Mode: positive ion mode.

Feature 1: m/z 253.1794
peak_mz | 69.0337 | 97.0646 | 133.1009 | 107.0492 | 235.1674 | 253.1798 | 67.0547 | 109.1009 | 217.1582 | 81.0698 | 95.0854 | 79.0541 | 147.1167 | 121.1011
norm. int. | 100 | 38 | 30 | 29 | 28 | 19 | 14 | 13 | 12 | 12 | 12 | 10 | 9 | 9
ann | C4H5O+ | C6H9O+ | C10H13+ | C7H7O+ | - | C15H25O3+ (precursor) | C5H7+ | C8H13+ | C15H21O+ (loss of 2 H2O) | C6H9+ | C7H11+ | C6H7+ | C11H15+ | C9H13+
ID: Composition C15H25O3+; not identified further. Confidence 0.99. RT = 206 s

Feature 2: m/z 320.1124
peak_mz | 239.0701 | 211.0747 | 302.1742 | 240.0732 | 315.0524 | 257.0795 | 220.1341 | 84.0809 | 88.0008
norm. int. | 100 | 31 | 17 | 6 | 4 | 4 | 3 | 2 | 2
ann | C15H11O3+ (loss of CH7NO3) | C14H11O2+ | - | - | - | - | - | - | -
ID: Ion C16H18NO6+, likely [M+NH4]+ of C16H14O6; structure open. Confidence 0.95. RT = 202 s

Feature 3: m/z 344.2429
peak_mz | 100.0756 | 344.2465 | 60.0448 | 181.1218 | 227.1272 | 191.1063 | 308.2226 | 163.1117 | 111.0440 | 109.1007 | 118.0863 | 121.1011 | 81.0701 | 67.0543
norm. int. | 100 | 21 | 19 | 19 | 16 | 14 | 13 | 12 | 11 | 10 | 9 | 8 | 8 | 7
ann | C5H10NO+ | C18H34NO5+ (precursor) | C2H6NO+ | C11H17O2+ | C12H19O4+ | - | C18H30NO3+ (loss of 2 H2O) | C11H15O+ | C6H7O2+ | C8H13+ | C5H12NO2+ | C9H13+ | C6H9+ | C5H7+
ID: Composition C18H34NO5+; not identified further. Confidence 0.96. RT = 209 s

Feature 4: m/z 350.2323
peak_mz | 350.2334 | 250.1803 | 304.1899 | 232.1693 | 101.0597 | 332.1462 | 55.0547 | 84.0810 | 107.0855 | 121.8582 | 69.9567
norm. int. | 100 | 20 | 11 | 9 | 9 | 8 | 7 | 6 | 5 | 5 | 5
ann | C20H32NO4+ (precursor) | C15H24NO2+ | C18H26NO3+ (loss of C2H6O) | C15H22NO+ | C5H9O2+ | - | C4H7+ | C5H10N+ | C8H11+ | - | -
ID: Composition C20H32NO4+; not identified further. Confidence 0.99. RT = 200 s

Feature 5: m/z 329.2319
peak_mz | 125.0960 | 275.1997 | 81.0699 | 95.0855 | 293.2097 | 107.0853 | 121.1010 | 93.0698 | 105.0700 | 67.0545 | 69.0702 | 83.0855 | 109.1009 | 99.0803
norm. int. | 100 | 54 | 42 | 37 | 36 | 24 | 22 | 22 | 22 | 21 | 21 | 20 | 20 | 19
ann | C8H13O+ | C18H27O2+ (loss of 3 H2O) | C6H9+ | C7H11+ | - | C8H11+ | C9H13+ | C7H9+ | C8H9+ | C5H7+ | C5H9+ | C6H11+ | C8H13+ | C6H11O+
ID: Composition C18H33O5+; not identified further. Confidence 1.00. RT = 208 s

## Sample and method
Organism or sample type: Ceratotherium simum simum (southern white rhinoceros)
Instrument: Q Exactive
Method: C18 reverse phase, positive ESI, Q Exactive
Extract: methanol-water (1:1)
Sex: female
Material: feces
Health: healthy
Project: SD Zoo - Rhino fecal samples 2019
Keywords: Rhino, fecal
